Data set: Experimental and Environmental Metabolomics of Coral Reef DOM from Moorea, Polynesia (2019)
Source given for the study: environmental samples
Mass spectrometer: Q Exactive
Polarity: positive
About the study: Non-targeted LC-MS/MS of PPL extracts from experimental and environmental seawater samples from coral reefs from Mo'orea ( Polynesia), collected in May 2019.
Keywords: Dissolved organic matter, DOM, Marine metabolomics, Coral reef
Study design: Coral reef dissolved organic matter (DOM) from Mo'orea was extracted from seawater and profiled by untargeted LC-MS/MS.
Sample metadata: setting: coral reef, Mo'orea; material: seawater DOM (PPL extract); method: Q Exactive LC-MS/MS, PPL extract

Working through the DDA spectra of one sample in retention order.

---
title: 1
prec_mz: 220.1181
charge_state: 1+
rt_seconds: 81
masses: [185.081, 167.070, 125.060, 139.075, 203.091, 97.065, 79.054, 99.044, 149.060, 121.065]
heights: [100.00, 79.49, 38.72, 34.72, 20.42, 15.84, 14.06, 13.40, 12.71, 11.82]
annotation: ["C9H13O4+ (H2O + NH3 lost)", "C9H11O3+ (2 H2O + NH3 lost)", null, null, "C9H15O5+ (NH3 lost)", "C6H9O+", "C6H7+", "C5H7O2+", "C9H9O2+ (H9NO3 lost)", "C8H9O+ (CH9NO4 lost)"]
Ion C9H18NO5+, likely [M+NH4]+ of C9H14O5; structure open. Estimated probability 0.95.

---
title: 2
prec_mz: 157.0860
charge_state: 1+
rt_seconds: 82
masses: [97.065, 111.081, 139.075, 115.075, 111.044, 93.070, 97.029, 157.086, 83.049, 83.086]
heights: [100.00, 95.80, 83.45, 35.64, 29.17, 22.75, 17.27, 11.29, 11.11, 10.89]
annotation: ["C6H9O+ (C2H4O2 lost)", "C7H11O+ (CH2O2 lost)", null, "C6H11O2+ (C2H2O lost)", "C6H7O2+ (C2H6O lost)", "C7H9+ (CH2O2 + H2O lost)", "C5H5O2+ (C3H8O lost)", "C8H13O3+ precursor", "C5H7O+ (C3H6O2 lost)", "C6H11+ (C2H2O3 lost)"]
Ion formula C8H13O3+; adduct and structure open. Estimated probability 1.00.

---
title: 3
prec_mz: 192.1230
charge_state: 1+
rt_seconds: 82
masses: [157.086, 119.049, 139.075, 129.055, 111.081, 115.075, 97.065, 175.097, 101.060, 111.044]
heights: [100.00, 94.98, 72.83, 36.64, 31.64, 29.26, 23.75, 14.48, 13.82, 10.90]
annotation: ["C8H13O3+ (H2O + NH3 lost)", null, null, "C6H9O3+ (C2H9NO lost)", "C7H11O+ (CH7NO3 lost)", "C6H11O2+ (C2H7NO2 lost)", "C6H9O+ (C2H9NO3 lost)", "C8H15O4+ (NH3 lost)", "C5H9O2+ (C3H9NO2 lost)", "C6H7O2+ (C2H11NO2 lost)"]
Ion formula C8H18NO4+; adduct and structure open. Estimated probability 1.00.

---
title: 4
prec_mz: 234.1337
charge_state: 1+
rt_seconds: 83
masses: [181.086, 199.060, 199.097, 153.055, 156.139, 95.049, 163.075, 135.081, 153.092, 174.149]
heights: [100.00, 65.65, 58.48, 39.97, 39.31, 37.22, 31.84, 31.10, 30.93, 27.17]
annotation: ["C10H13O3+ (2 H2O + NH3 lost)", null, "C10H15O4+ (H2O + NH3 lost)", "C8H9O3+ (C2H11NO2 lost)", "C9H18NO+ (CH2O4 lost)", "C6H7O+", "C10H11O2+ (H9NO3 lost)", null, null, null]
Ion formula C10H20NO5+; adduct and structure open. Estimated probability 1.00.

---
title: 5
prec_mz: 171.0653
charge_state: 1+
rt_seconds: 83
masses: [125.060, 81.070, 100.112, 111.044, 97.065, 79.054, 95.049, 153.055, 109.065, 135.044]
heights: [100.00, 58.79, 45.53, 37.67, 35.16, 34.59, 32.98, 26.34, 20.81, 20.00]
annotation: [null, "C6H9+ (C2H2O4 lost)", null, "C6H7O2+ (C2H4O2 lost)", "C6H9O+ (C2H2O3 lost)", "C6H7+ (C2H4O4 lost)", "C6H7O+ (C2H4O3 lost)", "C8H9O3+ (H2O lost)", "C7H9O+ (CH2O3 lost)", "C8H7O2+ (2 H2O lost)"]
Ion formula C8H11O4+; adduct and structure open. Estimated probability 1.00.

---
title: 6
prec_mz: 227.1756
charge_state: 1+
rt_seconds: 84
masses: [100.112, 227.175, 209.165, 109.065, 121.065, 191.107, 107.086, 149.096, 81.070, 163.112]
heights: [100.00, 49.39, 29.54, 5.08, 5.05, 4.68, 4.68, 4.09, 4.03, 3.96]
annotation: ["C6H14N+", "C12H23N2O2+ precursor", "C12H21N2O+ (H2O lost)", "C7H9O+", "C8H9O+", null, "C8H11+", null, "C6H9+", null]
Ion formula C12H23N2O2+; adduct and structure open. Estimated probability 0.95.

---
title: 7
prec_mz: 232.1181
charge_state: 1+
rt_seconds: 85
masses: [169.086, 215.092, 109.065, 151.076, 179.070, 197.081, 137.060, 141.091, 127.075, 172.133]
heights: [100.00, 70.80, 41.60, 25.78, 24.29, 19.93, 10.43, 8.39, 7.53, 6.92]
annotation: ["C9H13O3+ (CH5NO2 lost)", "C10H15O5+ (NH3 lost)", "C7H9O+", "C9H11O2+ (CH7NO3 lost)", "C10H11O3+ (2 H2O + NH3 lost)", "C10H13O4+ (H2O + NH3 lost)", "C8H9O2+ (C2H9NO3 lost)", "C8H13O2+ (C2H5NO3 lost)", "C7H11O2+", null]
Ion formula C10H18NO5+; adduct and structure open. Estimated probability 1.00.

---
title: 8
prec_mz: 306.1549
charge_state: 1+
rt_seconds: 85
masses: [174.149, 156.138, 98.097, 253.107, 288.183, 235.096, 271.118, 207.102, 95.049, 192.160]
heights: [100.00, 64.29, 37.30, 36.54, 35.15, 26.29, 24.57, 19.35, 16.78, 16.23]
annotation: ["C9H20NO2+", "C9H18NO+", null, "C13H17O5+ (2 H2O + NH3 lost)", null, "C13H15O4+ (H9NO3 lost)", "C13H19O6+ (H2O + NH3 lost)", "C12H15O3+ (CH9NO4 lost)", "C6H7O+", "C9H22NO3+"]
Ion formula C13H24NO7+; adduct and structure open. Estimated probability 1.00.

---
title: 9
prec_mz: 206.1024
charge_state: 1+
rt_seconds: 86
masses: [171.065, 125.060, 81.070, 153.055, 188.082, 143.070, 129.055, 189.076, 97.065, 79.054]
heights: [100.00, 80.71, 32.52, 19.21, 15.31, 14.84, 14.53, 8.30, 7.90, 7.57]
annotation: ["C8H11O4+ (H2O + NH3 lost)", null, "C6H9+", "C8H9O3+ (2 H2O + NH3 lost)", null, "C7H11O3+ (CH5NO2 lost)", "C6H9O3+ (C2H7NO2 lost)", "C8H13O5+ (NH3 lost)", "C6H9O+", "C6H7+"]
Ion C8H16NO5+, likely [M+NH4]+ of C8H12O5; structure open. Estimated probability 0.99.

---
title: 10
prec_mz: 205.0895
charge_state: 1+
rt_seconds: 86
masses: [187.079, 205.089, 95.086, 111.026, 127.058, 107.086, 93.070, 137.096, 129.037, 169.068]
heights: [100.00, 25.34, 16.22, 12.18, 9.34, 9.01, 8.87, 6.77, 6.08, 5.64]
annotation: ["C9H15O2S+ (H2O lost)", "C9H17O3S+ precursor", "C7H11+", "C6H7S+ (C3H10O3 lost)", "C7H11S+ (C2H6O3 lost)", "C8H11+ (CH6O3S lost)", "C7H9+", "C9H13O+ (H4O2S lost)", "C6H9OS+ (C3H8O2 lost)", "C9H13OS+ (2 H2O lost)"]
Ion formula probably C9H17O3S+. Estimated probability 0.88.

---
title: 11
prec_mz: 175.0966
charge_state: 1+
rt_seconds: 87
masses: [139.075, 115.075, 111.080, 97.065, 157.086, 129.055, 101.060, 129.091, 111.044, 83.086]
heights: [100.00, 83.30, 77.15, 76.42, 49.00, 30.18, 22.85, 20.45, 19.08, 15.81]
annotation: [null, "C6H11O2+ (C2H4O2 lost)", "C7H11O+ (CH2O2 + H2O lost)", "C6H9O+ (C2H6O3 lost)", "C8H13O3+ (H2O lost)", "C6H9O3+ (C2H6O lost)", "C5H9O2+ (C3H6O2 lost)", "C7H13O2+ (CH2O2 lost)", "C6H7O2+ (C2H8O2 lost)", "C6H11+ (C2H4O4 lost)"]
Ion C8H15O4+, likely [M+H]+ of C8H14O4; structure open. Estimated probability 0.91.

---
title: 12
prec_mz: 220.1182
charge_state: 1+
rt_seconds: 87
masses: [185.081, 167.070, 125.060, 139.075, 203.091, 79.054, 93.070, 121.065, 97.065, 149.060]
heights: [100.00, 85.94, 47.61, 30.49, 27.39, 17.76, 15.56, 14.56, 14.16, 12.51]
annotation: ["C9H13O4+ (H2O + NH3 lost)", "C9H11O3+ (2 H2O + NH3 lost)", null, null, "C9H15O5+ (NH3 lost)", "C6H7+", "C7H9+", "C8H9O+ (CH9NO4 lost)", "C6H9O+", "C9H9O2+ (H9NO3 lost)"]
Ion formula C9H18NO5+; adduct and structure open. Estimated probability 1.00.
